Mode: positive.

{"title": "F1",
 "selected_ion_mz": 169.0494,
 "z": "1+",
 "peaks": [[68.997, 13, "C3HO2+"], [78.009, 1], [81.034, 3], [84.960, 3], [96.019, 2], [97.028, 3], [98.034, 2], [109.026, 2], [111.007, 100, "C5H3O3+ (C3H6O lost)"], [111.043, 2], [112.010, 6], [124.015, 3], [125.022, 1], [126.031, 28, "C6H6O3+•"], [127.035, 3], [141.055, 31, "C7H9O3+ (CO lost)"], [142.057, 2], [154.027, 1], [169.050, 1, "C8H9O4+ precursor"]]}
ID: Composition C8H9O4+; not identified further. Likely class: Organooxygen compounds. Elutes at 1.8 min.

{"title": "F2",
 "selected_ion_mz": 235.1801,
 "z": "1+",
 "peaks": [[84.080, 54, "C5H10N+"], [85.081, 4], [86.096, 100, "C5H12N+"], [87.100, 8], [105.035, 5], [105.069, 5, "C8H9+"], [111.080, 12, "C7H11O+"], [151.078, 8], [197.012, 5], [233.075, 4], [235.178, 8, "C14H23N2O+ precursor"]]}
ID: Ion C14H23N2O+, likely [M+H]+ of C14H22N2O; structure open. Elutes at 2.5 min.

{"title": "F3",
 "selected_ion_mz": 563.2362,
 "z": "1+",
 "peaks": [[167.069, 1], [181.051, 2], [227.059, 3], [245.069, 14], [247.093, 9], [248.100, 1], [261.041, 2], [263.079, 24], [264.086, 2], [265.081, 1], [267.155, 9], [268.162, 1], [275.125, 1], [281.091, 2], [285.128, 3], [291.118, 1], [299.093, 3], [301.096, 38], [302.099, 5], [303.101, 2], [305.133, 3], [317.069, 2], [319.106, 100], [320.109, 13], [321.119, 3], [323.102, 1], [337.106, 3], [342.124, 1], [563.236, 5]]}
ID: Level 4: C32H32F2N2O5 | [M+H]+. Elutes at 3.4 min.

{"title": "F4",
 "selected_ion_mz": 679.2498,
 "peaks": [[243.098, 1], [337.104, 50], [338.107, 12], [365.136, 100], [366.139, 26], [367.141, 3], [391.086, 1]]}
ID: No confident match or formula. Elutes at 2.4 min.

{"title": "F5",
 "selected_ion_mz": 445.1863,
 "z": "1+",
 "peaks": [[105.034, 11, "C7H5O+"], [109.064, 6, "C7H9O+"], [123.044, 46, "C7H7O2+"], [123.080, 9, "C8H11O+"], [139.038, 23, "C7H7O3+"], [139.074, 7, "C8H11O2+"], [147.044, 21, "C9H7O2+"], [149.063, 6], [151.038, 100, "C8H7O3+"], [152.042, 10], [153.056, 26], [161.065, 6], [163.039, 18, "C9H7O3+"], [165.055, 20, "C9H9O3+"], [165.091, 7, "C10H13O2+"], [167.070, 7, "C9H11O3+"], [177.053, 8], [179.069, 6, "C10H11O3+"], [181.046, 8], [193.047, 8], [207.066, 9, "C11H11O4+"], [213.107, 7], [215.020, 8, "C8H7O7+"], [233.079, 100, "C13H13O4+"], [234.081, 12], [237.109, 15], [247.133, 82, "C15H19O3+"], [248.136, 18], [257.118, 12, "C16H17O3+"], [275.127, 62, "C16H19O4+"], [285.076, 13, "C16H13O5+"], [293.139, 36, "C16H21O5+"], [294.141, 6], [303.085, 51, "C16H15O6+"], [304.089, 15], [409.167, 8, "C24H25O6+ (2 H2O lost)"]]}
ID: Composition C24H29O8+; not identified further. Elutes at 4.0 min.

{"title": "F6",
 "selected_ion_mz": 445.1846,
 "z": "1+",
 "peaks": [[123.044, 36, "C7H7O2+"], [124.047, 4], [137.059, 6, "C8H9O2+"], [139.038, 12, "C7H7O3+"], [147.044, 19, "C9H7O2+"], [148.046, 3], [149.057, 3], [151.039, 100, "C8H7O3+"], [152.042, 9], [153.056, 15], [163.038, 20, "C9H7O3+"], [165.054, 15, "C9H9O3+"], [167.070, 4, "C9H11O3+"], [173.060, 4], [177.053, 12], [181.048, 7, "C9H9O4+"], [192.076, 3], [193.050, 4], [207.064, 5, "C11H11O4+"], [215.068, 3], [229.126, 3], [233.077, 8], [243.063, 3], [247.133, 51, "C15H19O3+"], [248.136, 10], [257.115, 8, "C16H17O3+"], [258.122, 4], [275.080, 3], [275.128, 40, "C16H19O4+"], [276.131, 6], [285.076, 9, "C16H13O5+"], [293.092, 3], [293.138, 17, "C16H21O5+"], [303.085, 41, "C16H15O6+"], [304.087, 5], [409.163, 8, "C24H25O6+ (2 H2O lost)"]]}
ID: Composition C24H29O8+; not identified further. Elutes at 3.3 min.

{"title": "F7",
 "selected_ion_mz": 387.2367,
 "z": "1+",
 "peaks": [[79.053, 16, "C6H7+"], [81.070, 17, "C6H9+"], [83.084, 18], [91.054, 11, "C7H7+"], [95.049, 10, "C6H7O+"], [97.101, 41, "C7H13+"], [107.086, 22, "C8H11+"], [109.101, 12, "C8H13+"], [111.080, 10, "C7H11O+"], [125.095, 100, "C8H13O+"], [135.080, 13, "C9H11O+"], [151.115, 9], [153.091, 26, "C9H13O2+"], [155.106, 20, "C9H15O2+"], [163.115, 9], [171.101, 34, "C9H15O3+"], [179.105, 12], [189.111, 50, "C9H17O4+"], [195.140, 14], [227.061, 22], [227.127, 22, "C12H19O4+"], [231.109, 9], [245.071, 40], [245.137, 15, "C12H21O5+"], [263.079, 50], [264.089, 10], [276.198, 11], [283.092, 9], [285.080, 11], [287.119, 12], [301.098, 14], [319.102, 9], [351.183, 17], [369.201, 15], [385.260, 9], [387.239, 33, "C20H35O7+ precursor"]]}
ID: Composition C20H35O7+; not identified further. Elutes at 4.7 min.

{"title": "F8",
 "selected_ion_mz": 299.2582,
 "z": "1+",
 "peaks": [[67.054, 16, "C5H7+"], [69.070, 12, "C5H9+"], [71.086, 10, "C5H11+"], [79.055, 11], [81.070, 52, "C6H9+"], [83.086, 28, "C6H11+"], [85.100, 16], [91.054, 19, "C7H7+"], [93.070, 28, "C7H9+"], [95.085, 100, "C7H11+"], [97.063, 9], [97.100, 24, "C7H13+"], [105.033, 28], [105.070, 15, "C8H9+"], [107.085, 22, "C8H11+"], [109.101, 49, "C8H13+"], [119.086, 41, "C9H11+"], [121.102, 30, "C9H13+"], [123.117, 23, "C9H15+"], [133.101, 28, "C10H13+"], [135.117, 15, "C10H15+"], [137.096, 11, "C9H13O+"], [137.131, 10], [141.127, 24, "C9H17O+"], [147.116, 23, "C11H15+"], [149.133, 16, "C11H17+"], [151.110, 15], [155.143, 22, "C10H19O+"], [161.132, 27, "C12H17+"], [163.149, 14, "C12H19+"], [189.163, 16], [197.012, 15], [215.024, 22], [221.226, 9, "C16H29+ (C2H6O3 lost)"], [245.230, 14], [263.239, 10]]}
ID: Level 3: related to FA 18:2, with +H2O (+18.0106 Da). That gives C18H35O3+. Reads as water added: a hydrated form, or a less dehydrated ion of the same compound. The formula is firmer than the structure. Elutes at 6.1 min.

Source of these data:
Organism or sample type: Homo sapiens
Mass spectrometer: maXis
Preparation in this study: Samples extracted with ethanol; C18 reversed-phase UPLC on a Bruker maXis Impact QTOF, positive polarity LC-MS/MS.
Method: C18 RP-UPLC maXis Impact positive mode
Material: oral cavity swab
Clinical group: healthy late preterm infant
Repository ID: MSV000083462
